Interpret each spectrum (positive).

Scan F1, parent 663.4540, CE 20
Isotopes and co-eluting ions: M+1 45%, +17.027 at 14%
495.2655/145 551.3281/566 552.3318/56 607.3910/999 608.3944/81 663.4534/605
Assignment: [M+H]+ of C42H63O4P. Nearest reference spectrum Tris(2,4-di-tert-butylphenyl)phosphate, CC(C)(C)c1ccc(OP(=O)(Oc2ccc(C(C)(C)C)cc2C(C)(C)C)Oc2ccc(C(C)(C)C)cc2C(C)(C)C)c(C(C)(C)C)c1; the fit is partial, so an isomer is as likely. (Organic phosphoric acids and derivatives). Observed at 952 s.
Fragment ions: 495.2655 C30H40O4P+; 551.3281 C34H48O4P+; 607.3910 C38H56O4P+ (loss of C4H8); 663.4534 C42H64O4P+ (precursor)

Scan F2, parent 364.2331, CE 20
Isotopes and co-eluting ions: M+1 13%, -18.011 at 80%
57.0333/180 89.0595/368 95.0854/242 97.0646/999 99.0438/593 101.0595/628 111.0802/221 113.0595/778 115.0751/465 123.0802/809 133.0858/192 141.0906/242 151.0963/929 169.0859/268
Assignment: Tentative composition C17H34NO7+. Estimated probability 0.60. Observed at 953 s.
Fragment ions: 57.0333 C3H5O+; 89.0595 C4H9O2+; 95.0854 C7H11+; 97.0646 C6H9O+; 99.0438 C5H7O2+; 101.0595 C5H9O2+; 111.0802 C7H11O+; 113.0595 C6H9O2+; 115.0751 C6H11O2+; 123.0802 C8H11O+; 133.0858 C6H13O3+; 141.0906 C8H13O2+; 151.0963 C6H15O4+; 169.0859 C9H13O3+

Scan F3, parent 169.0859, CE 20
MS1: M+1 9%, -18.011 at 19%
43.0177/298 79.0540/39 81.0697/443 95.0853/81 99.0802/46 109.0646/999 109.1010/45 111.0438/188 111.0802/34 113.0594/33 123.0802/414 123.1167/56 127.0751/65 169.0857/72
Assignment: Ion formula C9H13O3+; adduct and structure open. Estimated probability 1.00. Observed at 952 s.
Fragment ions: 43.0177 C2H3O+; 81.0697 C6H9+ (loss of C3H4O3); 95.0853 C7H11+ (loss of C2H2O3); 99.0802 C6H11O+ (loss of C3H2O2); 109.0646 C7H9O+ (loss of C2H4O2); 111.0438 C6H7O2+ (loss of C3H6O); 123.0802 C8H11O+ (loss of CH2O2); 127.0751 C7H11O2+ (loss of C2H2O); 169.0857 C9H13O3+ (precursor)

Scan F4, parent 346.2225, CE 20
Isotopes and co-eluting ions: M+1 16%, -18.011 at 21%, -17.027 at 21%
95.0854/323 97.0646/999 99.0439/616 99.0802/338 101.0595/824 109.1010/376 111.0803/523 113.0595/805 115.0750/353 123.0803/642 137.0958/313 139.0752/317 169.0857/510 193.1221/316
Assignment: Ion formula C17H32NO6+; adduct and structure open. Estimated probability 0.96. Observed at 951 s.
Fragment ions: 95.0854 C7H11+; 97.0646 C6H9O+; 99.0439 C5H7O2+; 99.0802 C6H11O+; 101.0595 C5H9O2+; 109.1010 C8H13+; 111.0803 C7H11O+; 113.0595 C6H9O2+; 115.0750 C6H11O2+; 123.0803 C8H11O+; 137.0958 C9H13O+; 139.0752 C8H11O2+; 169.0857 C9H13O3+

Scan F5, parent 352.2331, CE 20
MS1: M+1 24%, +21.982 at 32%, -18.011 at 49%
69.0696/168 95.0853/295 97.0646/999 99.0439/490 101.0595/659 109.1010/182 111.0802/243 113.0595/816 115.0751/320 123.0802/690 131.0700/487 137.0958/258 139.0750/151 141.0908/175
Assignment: C16H34NO7+; most likely C16H30O7 as [M+NH4]+. No structure assigned. Likely class: Organooxygen compounds. Estimated probability 0.93. Observed at 948 s.
Fragment ions: 69.0696 C5H9+; 95.0853 C7H11+; 97.0646 C6H9O+; 99.0439 C5H7O2+; 101.0595 C5H9O2+; 109.1010 C8H13+; 111.0802 C7H11O+; 113.0595 C6H9O2+; 115.0751 C6H11O2+; 123.0802 C8H11O+; 131.0700 C6H11O3+; 137.0958 C9H13O+; 139.0750 C8H11O2+; 141.0908 C8H13O2+

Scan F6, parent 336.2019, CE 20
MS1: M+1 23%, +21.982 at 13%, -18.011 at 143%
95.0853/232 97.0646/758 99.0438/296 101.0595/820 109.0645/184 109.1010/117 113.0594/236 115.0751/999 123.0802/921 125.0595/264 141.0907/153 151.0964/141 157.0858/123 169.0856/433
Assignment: Ion formula C15H30NO7+; adduct and structure open. Estimated probability 0.98. Observed at 950 s.
Fragment ions: 95.0853 C7H11+; 97.0646 C6H9O+; 99.0438 C5H7O2+; 101.0595 C5H9O2+; 109.0645 C7H9O+; 109.1010 C8H13+; 113.0594 C6H9O2+; 115.0751 C6H11O2+; 123.0802 C8H11O+; 125.0595 C7H9O2+; 141.0907 C8H13O2+; 151.0964 C6H15O4+; 157.0858 C8H13O3+; 169.0856 C9H13O3+

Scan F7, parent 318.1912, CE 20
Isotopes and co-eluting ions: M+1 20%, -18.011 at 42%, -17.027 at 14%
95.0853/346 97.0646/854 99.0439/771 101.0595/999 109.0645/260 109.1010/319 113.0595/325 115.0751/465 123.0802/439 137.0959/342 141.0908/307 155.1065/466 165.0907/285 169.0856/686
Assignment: Ion formula C15H28NO6+; adduct and structure open. Estimated probability 0.94. Observed at 949 s.
Fragment ions: 95.0853 C7H11+; 97.0646 C6H9O+; 99.0439 C5H7O2+; 101.0595 C5H9O2+; 109.0645 C7H9O+; 109.1010 C8H13+; 113.0595 C6H9O2+; 115.0751 C6H11O2+; 123.0802 C8H11O+; 137.0959 C9H13O+; 141.0908 C8H13O2+; 155.1065 C9H15O2+; 165.0907 C10H13O2+; 169.0856 C9H13O3+

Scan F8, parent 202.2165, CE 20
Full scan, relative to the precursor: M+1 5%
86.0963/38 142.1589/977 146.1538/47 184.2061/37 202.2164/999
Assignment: C12H28NO+; most likely C12H27NO as [M+H]+. No structure assigned. Estimated probability 0.96. Observed at 948 s.
Fragment ions: 142.1589 C9H20N+ (loss of C3H8O); 146.1538 C8H20NO+ (loss of C4H8); 202.2164 C12H28NO+ (precursor)
Structure candidates for C12H27NO [M+H]+, most likely first: 0.16 4-(dibutylamino)butan-2-ol, CCCCN(CCCC)CCC(C)O (in silico); 0.84 not listed

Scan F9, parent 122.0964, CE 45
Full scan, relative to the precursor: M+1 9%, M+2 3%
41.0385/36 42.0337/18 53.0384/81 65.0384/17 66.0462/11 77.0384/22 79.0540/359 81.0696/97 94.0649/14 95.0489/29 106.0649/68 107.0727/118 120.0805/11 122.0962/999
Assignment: C8H12N+; most likely C8H11N as [M+H]+. No structure assigned. Likely class: Pyridines and derivatives. Estimated probability 0.98. Observed at 951 s.
Fragment ions: 41.0385 C3H5+ (loss of C5H7N); 42.0337 C2H4N+ (loss of C6H8); 53.0384 C4H5+ (loss of C4H7N); 65.0384 C5H5+ (loss of C3H7N); 77.0384 C6H5+ (loss of C2H7N); 79.0540 C6H7+ (loss of C2H5N); 81.0696 C6H9+ (loss of C2H3N); 106.0649 C7H8N+ (loss of CH4); 107.0727 C7H9N+•; 122.0962 C8H12N+ (precursor)
Structure candidates for C8H11N [M+H]+, most likely first: 0.48 2,4,6-Trimethylpyridine, Cc1cc(C)nc(C)c1; 0.06 2,3,6-trimethylpyridine, Cc1ccc(C)c(C)n1; 0.46 not listed

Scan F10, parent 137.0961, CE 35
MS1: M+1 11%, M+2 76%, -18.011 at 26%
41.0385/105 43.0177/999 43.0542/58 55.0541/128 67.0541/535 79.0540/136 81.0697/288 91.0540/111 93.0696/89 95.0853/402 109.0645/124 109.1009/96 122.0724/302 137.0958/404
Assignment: Ion formula C9H13O+; adduct and structure open. Estimated probability 1.00. Observed at 950 s.
Fragment ions: 41.0385 C3H5+ (loss of C6H8O); 43.0177 C2H3O+ (loss of C7H10); 43.0542 C3H7+ (loss of C6H6O); 55.0541 C4H7+ (loss of C5H6O); 67.0541 C5H7+ (loss of C4H6O); 79.0540 C6H7+ (loss of C3H6O); 81.0697 C6H9+ (loss of C3H4O); 91.0540 C7H7+ (loss of C2H6O); 93.0696 C7H9+ (loss of C2H4O); 95.0853 C7H11+ (loss of C2H2O); 109.0645 C7H9O+ (loss of C2H4); 109.1009 C8H13+ (loss of CO); 122.0724 C8H10O+•; 137.0958 C9H13O+ (precursor)

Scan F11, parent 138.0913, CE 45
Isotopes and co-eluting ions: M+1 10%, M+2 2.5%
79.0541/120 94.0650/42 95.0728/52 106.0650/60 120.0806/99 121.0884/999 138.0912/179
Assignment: Ion formula C8H12NO+; adduct and structure open. Estimated probability 1.00. Observed at 949 s.
Fragment ions: 79.0541 C6H7+ (loss of C2H5NO); 94.0650 C6H8N+ (loss of C2H4O); 106.0650 C7H8N+ (loss of CH4O); 120.0806 C8H10N+ (loss of H2O); 121.0884 C8H11N+•; 138.0912 C8H12NO+ (precursor)
Structure candidates, most likely first: 0.17 2,4,6-Trimethylpyridine 1-oxide, Cc1cc(C)[n+]([O-])c(C)c1 as [M+H]+; 0.06 1-hydroxy-2,3,6-trimethylpyridin-1-ium, Cc1ccc(C)[n+](O)c1C as [M]+; 0.77 not listed

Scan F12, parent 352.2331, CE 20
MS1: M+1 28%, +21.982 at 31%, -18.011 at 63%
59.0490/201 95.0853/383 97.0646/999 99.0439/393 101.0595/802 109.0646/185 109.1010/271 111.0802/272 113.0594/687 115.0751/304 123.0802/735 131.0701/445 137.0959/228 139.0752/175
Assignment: C16H34NO7+; most likely C16H30O7 as [M+NH4]+. No structure assigned. Likely class: Organooxygen compounds. Estimated probability 0.93. Observed at 953 s.
Fragment ions: 59.0490 C3H7O+; 95.0853 C7H11+; 97.0646 C6H9O+; 99.0439 C5H7O2+; 101.0595 C5H9O2+; 109.0646 C7H9O+; 109.1010 C8H13+; 111.0802 C7H11O+; 113.0594 C6H9O2+; 115.0751 C6H11O2+; 123.0802 C8H11O+; 131.0701 C6H11O3+; 137.0959 C9H13O+; 139.0752 C8H11O2+

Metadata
Organism: Homo sapiens
Instrument: Thermo Orbitrap Fusion Lumos Tribrid
Study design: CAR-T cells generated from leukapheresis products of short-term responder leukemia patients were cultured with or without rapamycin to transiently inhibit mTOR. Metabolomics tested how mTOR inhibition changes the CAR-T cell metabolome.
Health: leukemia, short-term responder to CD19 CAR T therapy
Method: reversed-phase positive mode
Material: CAR-T cells
Treatment: rapamycin (mTOR inhibitor)
Sample: outcome: Short term responders
Title: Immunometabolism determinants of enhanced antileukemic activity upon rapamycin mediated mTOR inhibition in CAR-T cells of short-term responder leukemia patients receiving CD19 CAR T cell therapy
